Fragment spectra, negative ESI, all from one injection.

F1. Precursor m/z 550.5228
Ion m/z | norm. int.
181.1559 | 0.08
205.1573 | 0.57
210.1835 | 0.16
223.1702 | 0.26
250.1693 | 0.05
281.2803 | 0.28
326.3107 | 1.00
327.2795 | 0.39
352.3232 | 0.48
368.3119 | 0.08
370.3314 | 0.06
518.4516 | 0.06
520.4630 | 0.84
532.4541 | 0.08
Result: Composition C35H68NO3-; not identified further. Another ion of the same compound would help confirm this. Estimated probability 0.92.
Peak assignments: m/z 223.1702 C14H23O2-; m/z 326.3107 C20H40NO2-; m/z 352.3232 C22H42NO2-; m/z 370.3314 C22H44NO3-

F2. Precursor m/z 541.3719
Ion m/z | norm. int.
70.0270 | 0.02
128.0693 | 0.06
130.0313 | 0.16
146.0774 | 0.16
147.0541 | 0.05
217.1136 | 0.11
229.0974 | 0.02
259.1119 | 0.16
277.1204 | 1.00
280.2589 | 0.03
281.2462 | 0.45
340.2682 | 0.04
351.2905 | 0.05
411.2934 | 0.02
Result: C29H53N2O5S-; most likely C29H54N2O5S as [M-H]-. No structure assigned. Estimated probability 0.95.
Peak assignments: m/z 277.1204 C14H17N2O4-; m/z 340.2682 C20H38NOS-

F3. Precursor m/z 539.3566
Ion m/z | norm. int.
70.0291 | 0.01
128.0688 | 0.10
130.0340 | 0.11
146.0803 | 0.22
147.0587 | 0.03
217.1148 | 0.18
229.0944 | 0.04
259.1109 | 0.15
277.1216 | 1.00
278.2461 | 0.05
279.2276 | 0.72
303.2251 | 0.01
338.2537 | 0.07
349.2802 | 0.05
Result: C29H51N2O5S-; most likely C29H52N2O5S as [M-H]-. No structure assigned. Class: Fatty Acyls. Estimated probability 0.97.
Structure candidates for C29H52N2O5S [M-H]-, most likely first: CCCCCC=CCC=CCCCCCCCC(=O)SCCNC(=O)CCNC(=O)C(O)C(C)(C)CO (in silico) 14%; CCCCCC=CCC=CCCCCCCCC(=O)OCC(C)(C)C(O)C(=O)NCCC(=O)NCCS (in silico) 5%; not listed 81%
Peak assignments: m/z 130.0340 C5H8NOS-; m/z 279.2276 C13H31N2O4-; m/z 338.2537 C20H36NOS-
